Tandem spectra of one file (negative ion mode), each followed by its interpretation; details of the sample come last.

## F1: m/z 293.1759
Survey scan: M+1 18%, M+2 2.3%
strong (>30%): 236.1053 [C13H16O4-•] 221.1549 [C14H21O2- (loss of C3H4O2)] 220.1472 [C14H20O2-•]
medium (5-30%): 237.1105 222.1573 192.1160 188.9402
weak (<5%): 223.1625 193.1194
Call: The ion is C17H25O4-. Class: Prenol lipids. Estimated probability 1.00. tR 5.5 min.

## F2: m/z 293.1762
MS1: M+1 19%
strong (>30%): 236.1061 [C13H16O4-•] 221.1544 [C14H21O2- (loss of C3H4O2)] 220.1471 [C14H20O2-•]
medium (5-30%): 237.1081 222.1584 192.1165
weak (<5%): 188.9401
Call: The ion is C17H25O4-. Estimated probability 1.00. tR 5.5 min.

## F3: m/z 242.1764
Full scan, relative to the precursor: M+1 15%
strong (>30%): 242.1770 [C13H24NO3- (precursor)] 225.1497 [C13H21O3- (loss of NH3)] 181.1597 [C12H21O- (loss of CH3NO2)]
medium (5-30%): 226.1543 224.1653 [C13H22NO2- (loss of H2O)] 198.1860 [C12H24NO- (loss of CO2)]
Call: C13H24NO3-; most likely C13H25NO3 as [M-H]-. No structure assigned. Class: Fatty Acyls. Estimated probability 0.99. tR 9.6 min.
Possible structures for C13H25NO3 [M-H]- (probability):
  13-amino-13-oxotridecanoic acid, NC(=O)CCCCCCCCCCCC(=O)O (in silico) 0.18
  none of these 0.82

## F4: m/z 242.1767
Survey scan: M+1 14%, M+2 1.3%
strong (>30%): 242.1771 [C13H24NO3- (precursor)] 225.1499 [C13H21O3- (loss of NH3)]
medium (5-30%): 226.1545 224.1663 [C13H22NO2- (loss of H2O)] 198.1868 [C12H24NO- (loss of CO2)] 181.1597 [C12H21O- (loss of CH3NO2)]
weak (<5%): 182.1630
Call: C13H24NO3-; most likely C13H25NO3 as [M-H]-. No structure assigned. Class: Fatty Acyls. Estimated probability 0.98. tR 9.6 min.
Possible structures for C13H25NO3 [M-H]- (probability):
  13-amino-13-oxotridecanoic acid, NC(=O)CCCCCCCCCCCC(=O)O (in silico) 0.17
  none of these 0.83

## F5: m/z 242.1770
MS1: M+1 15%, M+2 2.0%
strong (>30%): 242.1754 [C13H24NO3- (precursor)] 225.1499 [C13H21O3- (loss of NH3)]
medium (5-30%): 226.1548 181.1609 [C12H21O- (loss of CH3NO2)]
Call: C13H24NO3-; most likely C13H25NO3 as [M-H]-. No structure assigned. Class: Fatty Acyls. Estimated probability 0.98. tR 9.6 min.
Possible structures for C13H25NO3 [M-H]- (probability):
  13-amino-13-oxotridecanoic acid, NC(=O)CCCCCCCCCCCC(=O)O (in silico) 0.17
  none of these 0.83

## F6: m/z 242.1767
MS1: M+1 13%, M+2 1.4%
strong (>30%): 242.1769 [C13H24NO3- (precursor)] 225.1500 [C13H21O3- (loss of NH3)]
medium (5-30%): 226.1531 182.1621 181.1590 [C12H21O- (loss of CH3NO2)]
Call: C13H24NO3-; most likely C13H25NO3 as [M-H]-. No structure assigned. Class: Fatty Acyls. Estimated probability 0.98. tR 9.7 min.
Possible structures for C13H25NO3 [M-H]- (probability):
  13-amino-13-oxotridecanoic acid, NC(=O)CCCCCCCCCCCC(=O)O (in silico) 0.18
  none of these 0.82

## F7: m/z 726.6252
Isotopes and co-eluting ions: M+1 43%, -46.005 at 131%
strong (>30%): 681.6279 680.6218 [C42H82NO5- (loss of CH2O2)]
medium (5-30%): 682.5952 253.2165 [C16H29O2-] 126.9054
Call: The ion is C43H84NO7-. Class: Sphingolipids. Estimated probability 0.99. tR 11.0 min.

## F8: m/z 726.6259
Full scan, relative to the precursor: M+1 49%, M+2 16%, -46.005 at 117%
strong (>30%): 681.6238 680.6202 [C42H82NO5- (loss of CH2O2)]
medium (5-30%): 678.6063 [C42H80NO5- (loss of CH4O2)] 333.1311 296.2711 126.9062
Call: The ion is C43H84NO7-. Class: Sphingolipids. Estimated probability 1.00. tR 11.1 min.

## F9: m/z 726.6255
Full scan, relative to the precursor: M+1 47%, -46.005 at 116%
strong (>30%): 681.6252 680.6190 [C42H82NO5- (loss of CH2O2)]
medium (5-30%): 682.6262 126.9032
weak (<5%): 381.3340
Call: The ion is C43H84NO7-. Estimated probability 1.00. tR 11.1 min.

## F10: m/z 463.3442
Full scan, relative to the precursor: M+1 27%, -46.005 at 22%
strong (>30%): 435.3493 [C27H47O4- (loss of CO)] 420.3574 419.3517 [C27H47O3- (loss of CO2)] 139.0396 [C7H7O3-]
medium (5-30%): 133.0655 [C9H9O-] 123.0807 [C8H11O-] 121.0653 [C8H9O-] 111.0463
Call: The ion is C28H47O5-. Estimated probability 0.99. tR 11.2 min.

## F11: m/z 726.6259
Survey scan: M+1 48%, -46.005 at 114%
strong (>30%): 681.6255 680.6191 [C42H82NO5- (loss of CH2O2)]
medium (5-30%): 682.6313
weak (<5%): 126.9050
Call: The ion is C43H84NO7-. Estimated probability 1.00. tR 11.2 min.

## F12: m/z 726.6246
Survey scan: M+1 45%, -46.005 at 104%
strong (>30%): 681.6248 680.6195 [C42H82NO5- (loss of CH2O2)]
medium (5-30%): 682.6279 680.5784 126.9058
weak (<5%): 653.1749
Call: The ion is C43H84NO7-. Class: Sphingolipids. Estimated probability 1.00. tR 11.2 min.

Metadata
Organism: Asparagopsis taxiformis
Instrument: Bruker timsTOF
Preparation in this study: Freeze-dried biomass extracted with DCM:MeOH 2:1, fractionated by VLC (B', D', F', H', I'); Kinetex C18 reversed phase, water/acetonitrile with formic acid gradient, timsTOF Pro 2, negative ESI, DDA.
Time: Summer
Material: gametophyte thalli
Sampling year: 2022
This injection: chromatography: Reversed phase; Phenomenex Kinetex C18 (50 x 2.1mm,1.7um); month: 8
Study: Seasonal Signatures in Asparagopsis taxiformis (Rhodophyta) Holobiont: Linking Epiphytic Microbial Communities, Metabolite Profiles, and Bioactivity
